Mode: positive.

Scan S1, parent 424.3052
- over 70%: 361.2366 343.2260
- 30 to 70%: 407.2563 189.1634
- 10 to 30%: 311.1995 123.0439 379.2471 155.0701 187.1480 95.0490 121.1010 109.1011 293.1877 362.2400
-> C24H42NO5+; most likely C24H38O5 as [M+NH4]+. No structure assigned. Likely class: Prenol lipids. Confidence 0.96. It comes off at 4.8 min.
Annotated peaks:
- 95.0490 C6H7O+
- 109.1011 C8H13+
- 123.0439 C7H7O2+
- 155.0701 C8H11O3+
- 187.1480 C14H19+
- 189.1634 C14H21+
- 311.1995 C21H27O2+
- 343.2260 C22H31O3+ loss of C2H11NO2
- 361.2366 C22H33O4+ loss of C2H9NO
- 379.2471 C22H35O5+ loss of C2H7N

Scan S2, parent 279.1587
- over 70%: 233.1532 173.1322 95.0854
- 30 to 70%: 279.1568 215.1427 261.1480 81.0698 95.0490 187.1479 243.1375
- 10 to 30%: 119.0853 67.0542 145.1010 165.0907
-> The ion is C16H23O4+. Confidence 1.00. It comes off at 5.0 min.
Annotated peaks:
- 67.0542 C5H7+
- 81.0698 C6H9+
- 95.0490 C6H7O+
- 95.0854 C7H11+
- 119.0853 C9H11+
- 145.1010 C11H13+
- 165.0907 C10H13O2+
- 173.1322 C13H17+
- 187.1479 C14H19+ loss of C2H4O4
- 215.1427 C15H19O+ loss of CH2O2 + H2O
- 233.1532 C15H21O2+ loss of CH2O2
- 243.1375 C16H19O2+ loss of 2 H2O
- 261.1480 C16H21O3+ loss of H2O
- 279.1568 precursor

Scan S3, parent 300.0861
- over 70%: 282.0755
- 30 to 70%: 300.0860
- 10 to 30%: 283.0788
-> The ion is C16H14NO5+. Confidence 0.99. It comes off at 4.9 min.
Annotated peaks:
- 282.0755 C16H12NO4+ loss of H2O
- 300.0860 precursor

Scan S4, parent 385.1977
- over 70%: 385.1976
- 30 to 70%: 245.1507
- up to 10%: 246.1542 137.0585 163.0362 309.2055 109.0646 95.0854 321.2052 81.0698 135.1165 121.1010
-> The ion is C21H30NaO5+. Confidence 0.95. It comes off at 4.8 min.
Annotated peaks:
- 163.0362 C7H8NaO3+
- 245.1507 C14H22NaO2+
- 309.2055 C18H29O4+ loss of C3HNaO
- 385.1976 precursor
Structure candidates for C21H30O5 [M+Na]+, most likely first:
- Talarolutin A, CC1CC(=O)C2=C(O1)OC1(C)CCC3C(C)(C)C(O)CC(=O)C3(C)C1C2 (6%)
- CC1CC(=O)C2=C(O1)OC1(C)CCC3(O)C(C)(C)CCC(=O)C3(C)C1C2 (4%)
- other (90%)

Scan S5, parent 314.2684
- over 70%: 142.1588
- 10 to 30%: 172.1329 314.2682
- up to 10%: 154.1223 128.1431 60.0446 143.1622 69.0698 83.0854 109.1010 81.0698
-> The ion is C18H36NO3+. Confidence 0.99. It comes off at 4.8 min.
Annotated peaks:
- 60.0446 C2H6NO+
- 69.0698 C5H9+
- 128.1431 C8H18N+
- 142.1588 C9H20N+
- 154.1223 C9H16NO+
- 172.1329 C9H18NO2+
- 314.2682 precursor

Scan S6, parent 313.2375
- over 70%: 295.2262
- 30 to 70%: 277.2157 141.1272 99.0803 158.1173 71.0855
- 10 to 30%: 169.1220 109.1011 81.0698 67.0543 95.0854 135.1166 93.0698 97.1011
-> The ion is C18H33O4+. Confidence 1.00. It comes off at 5.0 min.
Annotated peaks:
- 67.0543 C5H7+
- 71.0855 C5H11+
- 81.0698 C6H9+
- 93.0698 C7H9+
- 95.0854 C7H11+
- 97.1011 C7H13+
- 99.0803 C6H11O+
- 109.1011 C8H13+
- 135.1166 C10H15+
- 141.1272 C9H17O+
- 169.1220 C10H17O2+
- 277.2157 C18H29O2+ loss of 2 H2O
- 295.2262 C18H31O3+ loss of H2O

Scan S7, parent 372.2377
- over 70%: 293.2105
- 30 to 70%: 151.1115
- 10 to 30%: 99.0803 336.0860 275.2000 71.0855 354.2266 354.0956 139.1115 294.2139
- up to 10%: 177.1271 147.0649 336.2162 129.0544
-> Ion formula probably C19H34NO6+. This ion alone may not settle the call. Confidence 0.82. It comes off at 4.7 min.
Annotated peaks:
- 71.0855 C5H11+
- 99.0803 C6H11O+
- 129.0544 C6H9O3+
- 139.1115 C9H15O+
- 147.0649 C6H11O4+
- 151.1115 C10H15O+
- 177.1271 C12H17O+
- 275.2000 C18H27O2+ loss of CH7NO4
- 293.2105 C18H29O3+ loss of CH5NO3
- 336.2162 C19H30NO4+ loss of 2 H2O
- 354.2266 C19H32NO5+ loss of H2O

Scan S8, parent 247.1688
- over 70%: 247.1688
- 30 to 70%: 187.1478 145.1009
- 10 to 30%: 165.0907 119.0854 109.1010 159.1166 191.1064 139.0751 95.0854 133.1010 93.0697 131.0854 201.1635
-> The ion is C16H23O2+. Confidence 1.00. It comes off at 4.9 min.
Annotated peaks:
- 93.0697 C7H9+
- 95.0854 C7H11+
- 109.1010 C8H13+
- 119.0854 C9H11+
- 131.0854 C10H11+
- 133.1010 C10H13+
- 139.0751 C8H11O2+
- 145.1009 C11H13+
- 159.1166 C12H15+ loss of C4H8O2
- 165.0907 C10H13O2+ loss of C6H10
- 187.1478 C14H19+ loss of C2H4O2
- 191.1064 C12H15O2+ loss of C4H8
- 201.1635 C15H21+ loss of CH2O2
- 247.1688 precursor

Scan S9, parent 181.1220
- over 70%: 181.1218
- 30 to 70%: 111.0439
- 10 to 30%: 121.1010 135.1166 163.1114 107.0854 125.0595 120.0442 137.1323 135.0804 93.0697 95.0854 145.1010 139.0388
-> The ion is C11H17O2+. Confidence 1.00. It comes off at 4.8 min.
Annotated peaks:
- 93.0697 C7H9+ loss of C4H8O2
- 95.0854 C7H11+ loss of C4H6O2
- 107.0854 C8H11+ loss of C3H6O2
- 111.0439 C6H7O2+ loss of C5H10
- 125.0595 C7H9O2+ loss of C4H8
- 135.0804 C9H11O+ loss of C2H6O
- 135.1166 C10H15+ loss of CH2O2
- 137.1323 C10H17+ loss of CO2
- 145.1010 C11H13+ loss of 2 H2O
- 163.1114 C11H15O+ loss of H2O
- 181.1218 precursor

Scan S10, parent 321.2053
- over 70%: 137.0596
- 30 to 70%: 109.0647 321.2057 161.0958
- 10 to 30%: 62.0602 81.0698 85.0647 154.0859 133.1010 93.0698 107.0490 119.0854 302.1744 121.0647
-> The ion is C19H29O4+. Confidence 1.00. It comes off at 5.0 min.
Annotated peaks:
- 81.0698 C6H9+
- 85.0647 C5H9O+
- 93.0698 C7H9+
- 107.0490 C7H7O+
- 109.0647 C7H9O+
- 119.0854 C9H11+
- 121.0647 C8H9O+
- 133.1010 C10H13+
- 137.0596 C8H9O2+
- 161.0958 C11H13O+
- 321.2057 precursor

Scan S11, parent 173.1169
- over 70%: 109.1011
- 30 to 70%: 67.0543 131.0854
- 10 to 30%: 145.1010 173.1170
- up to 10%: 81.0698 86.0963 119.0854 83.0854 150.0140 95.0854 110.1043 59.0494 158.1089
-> C9H17O3+; most likely C9H16O3 as [M+H]+. No structure assigned. Confidence 0.95. It comes off at 5.0 min.
Annotated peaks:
- 59.0494 C3H7O+
- 67.0543 C5H7+
- 81.0698 C6H9+ loss of C3H8O3
- 83.0854 C6H11+ loss of C3H6O3
- 95.0854 C7H11+ loss of C2H6O3
- 109.1011 C8H13+ loss of CH2O2 + H2O
- 119.0854 C9H11+ loss of 3 H2O
- 173.1170 precursor

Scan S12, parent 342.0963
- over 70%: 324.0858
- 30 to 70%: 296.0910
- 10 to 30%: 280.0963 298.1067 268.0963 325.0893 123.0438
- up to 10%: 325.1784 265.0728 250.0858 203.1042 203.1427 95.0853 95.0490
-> C18H16NO6+; most likely C18H15NO6 as [M+H]+. No structure assigned. Confidence 0.93. It comes off at 4.7 min.
Annotated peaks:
- 95.0490 C6H7O+
- 123.0438 C7H7O2+
- 250.0858 C16H12NO2+ loss of C2H4O4
- 268.0963 C16H14NO3+ loss of C2H2O3
- 280.0963 C17H14NO3+ loss of CH2O3
- 296.0910 C17H14NO4+ loss of CH2O2
- 298.1067 C17H16NO4+ loss of CO2
- 324.0858 C18H14NO5+ loss of H2O

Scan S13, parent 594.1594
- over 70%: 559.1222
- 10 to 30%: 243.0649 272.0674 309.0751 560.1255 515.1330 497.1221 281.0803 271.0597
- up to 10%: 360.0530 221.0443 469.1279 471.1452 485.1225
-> C30H28NO12+; most likely C30H24O12 as [M+NH4]+. No structure assigned. Confidence 0.97. It comes off at 4.7 min.
Annotated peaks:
- 221.0443 C11H9O5+
- 243.0649 C14H11O4+
- 271.0597 C15H11O5+
- 272.0674 C15H12O5+•
- 281.0803 C17H13O4+
- 309.0751 C18H13O5+
- 469.1279 C28H21O7+
- 485.1225 C28H21O8+
- 497.1221 C29H21O8+ loss of CH7NO4
- 515.1330 C29H23O9+ loss of CH5NO3
- 559.1222 C30H23O11+ loss of H2O + NH3
Structure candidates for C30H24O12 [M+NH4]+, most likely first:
- COc1cc(O)c2c(c1)C1=C(c3c(O)c(O)cc(C)c3-c3cc(OC)cc(O)c3C(=O)O)C(=O)C(O)=CC1(C)OC2=O (20%)
- COc1cc(O)c2c(c1)C1=CC(=O)C3(O)Oc4c(O)cc(C)c(-c5cc(OC)cc(O)c5C(=O)O)c4C3C1(C)OC2=O (in silico) (3%)
- other (77%)

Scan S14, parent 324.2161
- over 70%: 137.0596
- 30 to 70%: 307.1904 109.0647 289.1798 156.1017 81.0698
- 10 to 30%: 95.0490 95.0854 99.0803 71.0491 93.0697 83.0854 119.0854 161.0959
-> The ion is C18H30NO4+. Confidence 1.00. It comes off at 5.0 min.
Annotated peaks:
- 71.0491 C4H7O+
- 81.0698 C6H9+
- 83.0854 C6H11+
- 93.0697 C7H9+
- 95.0490 C6H7O+
- 95.0854 C7H11+
- 99.0803 C6H11O+
- 109.0647 C7H9O+
- 119.0854 C9H11+
- 137.0596 C8H9O2+
- 156.1017 C8H14NO2+
- 161.0959 C11H13O+
- 289.1798 C18H25O3+ loss of H2O + NH3
- 307.1904 C18H27O4+ loss of NH3

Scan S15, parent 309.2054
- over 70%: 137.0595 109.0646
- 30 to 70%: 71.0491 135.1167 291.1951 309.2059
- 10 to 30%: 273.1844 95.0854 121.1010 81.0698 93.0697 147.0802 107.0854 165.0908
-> The ion is C18H29O4+. Confidence 0.99. It comes off at 5.0 min.
Annotated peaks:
- 71.0491 C4H7O+
- 81.0698 C6H9+
- 93.0697 C7H9+
- 95.0854 C7H11+
- 107.0854 C8H11+
- 109.0646 C7H9O+
- 135.1167 C10H15+
- 137.0595 C8H9O2+
- 147.0802 C10H11O+
- 165.0908 C10H13O2+
- 273.1844 C18H25O2+ loss of 2 H2O
- 291.1951 C18H27O3+ loss of H2O
- 309.2059 precursor

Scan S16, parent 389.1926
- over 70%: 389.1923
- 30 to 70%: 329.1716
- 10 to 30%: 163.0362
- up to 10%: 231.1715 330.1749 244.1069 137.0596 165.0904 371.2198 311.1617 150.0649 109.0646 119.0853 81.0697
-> C20H30NaO6+; most likely C20H30O6 as [M+Na]+. No structure assigned. Confidence 0.98. It comes off at 4.8 min.
Annotated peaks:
- 109.0646 C7H9O+
- 119.0853 C9H11+
- 137.0596 C8H9O2+
- 163.0362 C7H8NaO3+
- 165.0904 C10H13O2+
- 231.1715 C14H24NaO+
- 311.1617 C18H24NaO3+ loss of C2H6O3
- 329.1716 C18H26NaO4+ loss of C2H4O2
- 389.1923 precursor
Structure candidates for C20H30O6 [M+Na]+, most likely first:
- CC=CC(CC1C(=O)C=CC1(O)CCCCCCCC(=O)O)OC(C)=O (14%)
- other (86%)

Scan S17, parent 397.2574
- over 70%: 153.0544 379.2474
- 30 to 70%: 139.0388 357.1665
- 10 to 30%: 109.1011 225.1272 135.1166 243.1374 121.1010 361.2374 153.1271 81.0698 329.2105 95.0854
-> The ion is C22H37O6+. Likely class: Prenol lipids. Confidence 0.97. It comes off at 4.7 min.
Annotated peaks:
- 81.0698 C6H9+
- 95.0854 C7H11+
- 109.1011 C8H13+
- 135.1166 C10H15+
- 139.0388 C7H7O3+
- 153.0544 C8H9O3+
- 153.1271 C10H17O+
- 329.2105 C21H29O3+ loss of CH8O3
- 361.2374 C22H33O4+ loss of 2 H2O
- 379.2474 C22H35O5+ loss of H2O

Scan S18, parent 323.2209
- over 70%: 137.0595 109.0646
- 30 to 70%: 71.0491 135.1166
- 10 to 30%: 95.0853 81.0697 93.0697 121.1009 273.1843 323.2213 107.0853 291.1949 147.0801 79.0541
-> The ion is C19H31O4+. Confidence 1.00. It comes off at 4.7 min.
Annotated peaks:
- 71.0491 C4H7O+
- 79.0541 C6H7+
- 81.0697 C6H9+
- 93.0697 C7H9+
- 95.0853 C7H11+
- 107.0853 C8H11+
- 109.0646 C7H9O+
- 135.1166 C10H15+
- 137.0595 C8H9O2+
- 147.0801 C10H11O+
- 273.1843 C18H25O2+ loss of CH6O2
- 291.1949 C18H27O3+ loss of CH4O
- 323.2213 precursor

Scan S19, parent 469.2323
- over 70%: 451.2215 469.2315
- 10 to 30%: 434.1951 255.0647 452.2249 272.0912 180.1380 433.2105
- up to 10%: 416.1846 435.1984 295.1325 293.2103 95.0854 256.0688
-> The ion is C26H33N2O6+. Confidence 0.94. It comes off at 4.8 min.
Annotated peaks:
- 180.1380 C11H18NO+
- 255.0647 C15H11O4+
- 272.0912 C15H14NO4+
- 416.1846 C26H26NO4+ loss of 2 H2O + NH3
- 433.2105 C26H29N2O4+ loss of 2 H2O
- 434.1951 C26H28NO5+ loss of H2O + NH3
- 451.2215 C26H31N2O5+ loss of H2O
- 469.2315 precursor

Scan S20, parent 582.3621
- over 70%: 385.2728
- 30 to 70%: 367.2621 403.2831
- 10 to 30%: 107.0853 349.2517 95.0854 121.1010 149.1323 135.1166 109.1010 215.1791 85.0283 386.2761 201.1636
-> C31H52NO9+; most likely C31H48O9 as [M+NH4]+. No structure assigned. Confidence 0.94. It comes off at 4.9 min.
Annotated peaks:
- 85.0283 C4H5O2+
- 95.0854 C7H11+
- 107.0853 C8H11+
- 109.1010 C8H13+
- 135.1166 C10H15+
- 149.1323 C11H17+
- 201.1636 C15H21+
- 215.1791 C16H23+
- 385.2728 C25H37O3+
- 403.2831 C25H39O4+

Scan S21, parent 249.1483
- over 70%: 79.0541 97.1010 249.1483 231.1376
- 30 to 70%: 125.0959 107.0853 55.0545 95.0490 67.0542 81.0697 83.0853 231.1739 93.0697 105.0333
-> The ion is C15H21O3+. Confidence 1.00. It comes off at 4.7 min.
Annotated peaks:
- 55.0545 C4H7+
- 67.0542 C5H7+
- 79.0541 C6H7+
- 81.0697 C6H9+
- 83.0853 C6H11+
- 93.0697 C7H9+
- 95.0490 C6H7O+
- 97.1010 C7H13+
- 105.0333 C7H5O+
- 107.0853 C8H11+
- 125.0959 C8H13O+
- 231.1376 C15H19O2+ loss of H2O
- 249.1483 precursor

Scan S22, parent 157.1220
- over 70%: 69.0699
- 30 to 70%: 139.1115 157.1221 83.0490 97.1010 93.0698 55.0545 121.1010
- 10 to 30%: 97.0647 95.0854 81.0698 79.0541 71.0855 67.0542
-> The ion is C9H17O2+. Likely class: Lactones. Confidence 1.00. It comes off at 4.9 min.
Annotated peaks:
- 55.0545 C4H7+
- 67.0542 C5H7+ loss of C4H10O2
- 69.0699 C5H9+ loss of C4H8O2
- 71.0855 C5H11+ loss of C4H6O2
- 79.0541 C6H7+ loss of C3H10O2
- 81.0698 C6H9+ loss of C3H8O2
- 83.0490 C5H7O+ loss of C4H10O
- 93.0698 C7H9+ loss of C2H8O2
- 95.0854 C7H11+ loss of C2H6O2
- 97.0647 C6H9O+ loss of C3H8O
- 97.1010 C7H13+ loss of C2H4O2
- 139.1115 C9H15O+ loss of H2O
- 157.1221 precursor

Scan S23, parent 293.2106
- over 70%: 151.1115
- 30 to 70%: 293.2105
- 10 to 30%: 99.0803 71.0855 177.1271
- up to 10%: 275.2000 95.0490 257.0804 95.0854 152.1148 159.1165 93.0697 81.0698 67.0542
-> The ion is C18H29O3+. Confidence 1.00. It comes off at 4.9 min.
Annotated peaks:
- 67.0542 C5H7+
- 71.0855 C5H11+
- 81.0698 C6H9+
- 93.0697 C7H9+
- 95.0490 C6H7O+
- 95.0854 C7H11+
- 99.0803 C6H11O+
- 151.1115 C10H15O+
- 159.1165 C12H15+
- 177.1271 C12H17O+
- 275.2000 C18H27O2+ loss of H2O
- 293.2105 precursor

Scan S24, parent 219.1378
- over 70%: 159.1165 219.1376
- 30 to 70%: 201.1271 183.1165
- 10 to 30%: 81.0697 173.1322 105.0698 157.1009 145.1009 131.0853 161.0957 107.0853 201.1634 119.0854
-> The ion is C14H19O2+. Confidence 1.00. It comes off at 4.8 min.
Annotated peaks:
- 81.0697 C6H9+
- 105.0698 C8H9+
- 107.0853 C8H11+
- 119.0854 C9H11+
- 131.0853 C10H11+ loss of C4H8O2
- 145.1009 C11H13+ loss of C3H6O2
- 157.1009 C12H13+ loss of C2H6O2
- 159.1165 C12H15+ loss of C2H4O2
- 161.0957 C11H13O+ loss of C3H6O
- 173.1322 C13H17+ loss of CH2O2
- 183.1165 C14H15+ loss of 2 H2O
- 201.1271 C14H17O+ loss of H2O
- 219.1376 precursor

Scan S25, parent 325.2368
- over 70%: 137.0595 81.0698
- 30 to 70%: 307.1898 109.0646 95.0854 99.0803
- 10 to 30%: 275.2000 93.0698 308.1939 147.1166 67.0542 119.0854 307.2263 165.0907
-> The ion is C19H33O4+. Confidence 1.00. It comes off at 4.9 min.
Annotated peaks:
- 67.0542 C5H7+
- 81.0698 C6H9+
- 93.0698 C7H9+
- 95.0854 C7H11+
- 99.0803 C6H11O+
- 109.0646 C7H9O+
- 119.0854 C9H11+
- 137.0595 C8H9O2+
- 147.1166 C11H15+
- 165.0907 C10H13O2+
- 275.2000 C18H27O2+ loss of CH6O2
- 307.2263 C19H31O3+ loss of H2O

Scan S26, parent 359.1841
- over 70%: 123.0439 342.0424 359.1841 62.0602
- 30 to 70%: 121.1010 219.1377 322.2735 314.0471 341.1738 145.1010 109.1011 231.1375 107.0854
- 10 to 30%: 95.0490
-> The ion is C21H27O5+. Confidence 1.00. It comes off at 5.0 min.
Annotated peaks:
- 95.0490 C6H7O+
- 107.0854 C8H11+
- 109.1011 C8H13+
- 123.0439 C7H7O2+
- 145.1010 C11H13+
- 219.1377 C14H19O2+
- 231.1375 C15H19O2+
- 341.1738 C21H25O4+ loss of H2O
- 359.1841 precursor

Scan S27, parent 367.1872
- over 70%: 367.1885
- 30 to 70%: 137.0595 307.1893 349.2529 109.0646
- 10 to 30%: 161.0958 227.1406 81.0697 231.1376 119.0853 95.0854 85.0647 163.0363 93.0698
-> C21H28NaO4+; most likely C21H28O4 as [M+Na]+. No structure assigned. Confidence 0.97. It comes off at 4.9 min.
Annotated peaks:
- 81.0697 C6H9+
- 85.0647 C5H9O+
- 93.0698 C7H9+
- 95.0854 C7H11+
- 109.0646 C7H9O+
- 119.0853 C9H11+
- 137.0595 C8H9O2+
- 161.0958 C11H13O+
- 163.0363 C7H8NaO3+
- 227.1406 C14H20NaO+
- 231.1376 C15H19O2+
- 307.1893 C18H27O4+ loss of C3HNa
- 367.1885 precursor

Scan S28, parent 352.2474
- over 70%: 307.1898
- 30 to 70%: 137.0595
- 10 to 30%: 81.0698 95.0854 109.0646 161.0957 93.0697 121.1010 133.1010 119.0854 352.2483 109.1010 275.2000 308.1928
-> The ion is C20H34NO4+. Confidence 0.99. It comes off at 4.8 min.
Annotated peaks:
- 81.0698 C6H9+
- 93.0697 C7H9+
- 95.0854 C7H11+
- 109.0646 C7H9O+
- 109.1010 C8H13+
- 119.0854 C9H11+
- 133.1010 C10H13+
- 137.0595 C8H9O2+
- 161.0957 C11H13O+
- 275.2000 C18H27O2+ loss of C2H7NO2
- 307.1898 C18H27O4+ loss of C2H7N
- 352.2483 precursor

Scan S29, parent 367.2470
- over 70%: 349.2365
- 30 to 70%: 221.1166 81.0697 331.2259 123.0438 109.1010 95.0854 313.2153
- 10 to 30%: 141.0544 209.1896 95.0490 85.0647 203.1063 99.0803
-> The ion is C21H35O5+. Likely class: Prenol lipids. Confidence 1.00. It comes off at 4.8 min.
Annotated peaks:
- 81.0697 C6H9+
- 85.0647 C5H9O+
- 95.0490 C6H7O+
- 95.0854 C7H11+
- 99.0803 C6H11O+
- 109.1010 C8H13+
- 123.0438 C7H7O2+
- 141.0544 C7H9O3+
- 209.1896 C14H25O+
- 221.1166 C13H17O3+
- 313.2153 C21H29O2+ loss of 3 H2O
- 331.2259 C21H31O3+ loss of 2 H2O
- 349.2365 C21H33O4+ loss of H2O

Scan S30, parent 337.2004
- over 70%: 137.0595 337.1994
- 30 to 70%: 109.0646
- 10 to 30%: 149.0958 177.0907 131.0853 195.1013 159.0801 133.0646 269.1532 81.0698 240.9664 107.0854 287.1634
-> The ion is C19H29O5+. Confidence 0.95. It comes off at 4.7 min.
Annotated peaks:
- 81.0698 C6H9+
- 107.0854 C8H11+
- 109.0646 C7H9O+
- 131.0853 C10H11+
- 133.0646 C9H9O+
- 137.0595 C8H9O2+
- 149.0958 C10H13O+
- 159.0801 C11H11O+
- 177.0907 C11H13O2+
- 195.1013 C11H15O3+
- 269.1532 C18H21O2+ loss of CH8O3
- 287.1634 C18H23O3+ loss of CH6O2
- 337.1994 precursor

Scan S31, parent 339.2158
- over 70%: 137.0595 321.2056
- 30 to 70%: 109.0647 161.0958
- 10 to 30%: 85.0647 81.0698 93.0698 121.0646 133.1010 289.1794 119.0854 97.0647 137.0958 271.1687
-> The ion is C19H31O5+. Confidence 1.00. It comes off at 4.8 min.
Annotated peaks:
- 81.0698 C6H9+
- 85.0647 C5H9O+
- 93.0698 C7H9+
- 97.0647 C6H9O+
- 109.0647 C7H9O+
- 119.0854 C9H11+
- 121.0646 C8H9O+
- 133.1010 C10H13+
- 137.0595 C8H9O2+
- 137.0958 C9H13O+
- 161.0958 C11H13O+
- 271.1687 C18H23O2+ loss of CH8O3
- 289.1794 C18H25O3+ loss of CH6O2
- 321.2056 C19H29O4+ loss of H2O

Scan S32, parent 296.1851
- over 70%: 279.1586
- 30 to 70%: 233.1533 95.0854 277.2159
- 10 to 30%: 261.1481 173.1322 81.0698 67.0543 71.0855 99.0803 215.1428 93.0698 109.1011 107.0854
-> The ion is C16H26NO4+. Confidence 1.00. It comes off at 5.0 min.
Annotated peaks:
- 67.0543 C5H7+
- 71.0855 C5H11+
- 81.0698 C6H9+
- 93.0698 C7H9+
- 95.0854 C7H11+
- 99.0803 C6H11O+
- 107.0854 C8H11+
- 109.1011 C8H13+
- 173.1322 C13H17+
- 215.1428 C15H19O+ loss of CH7NO3
- 233.1533 C15H21O2+ loss of CH5NO2
- 261.1481 C16H21O3+ loss of H2O + NH3
- 279.1586 C16H23O4+ loss of NH3

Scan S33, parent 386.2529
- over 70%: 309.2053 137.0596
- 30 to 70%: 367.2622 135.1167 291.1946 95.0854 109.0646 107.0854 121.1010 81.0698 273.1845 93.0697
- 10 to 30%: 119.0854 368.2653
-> C20H36NO6+; most likely C20H32O6 as [M+NH4]+. No structure assigned. Confidence 0.96. It comes off at 5.0 min.
Annotated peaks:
- 81.0698 C6H9+
- 93.0697 C7H9+
- 95.0854 C7H11+
- 107.0854 C8H11+
- 109.0646 C7H9O+
- 119.0854 C9H11+
- 135.1167 C10H15+
- 137.0596 C8H9O2+
- 273.1845 C18H25O2+
- 291.1946 C18H27O3+ loss of C2H9NO3
- 309.2053 C18H29O4+ loss of C2H7NO2

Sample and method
Source: Alternaria
MS platform: Q Exactive
Preparation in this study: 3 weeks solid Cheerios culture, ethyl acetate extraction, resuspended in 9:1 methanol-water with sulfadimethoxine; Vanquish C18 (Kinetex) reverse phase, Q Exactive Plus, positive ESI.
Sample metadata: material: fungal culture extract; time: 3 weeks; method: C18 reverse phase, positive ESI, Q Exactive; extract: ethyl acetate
Data set: Chemical and Genetic Fungal Diversity
Tags: LCMS, ALTERNARIA
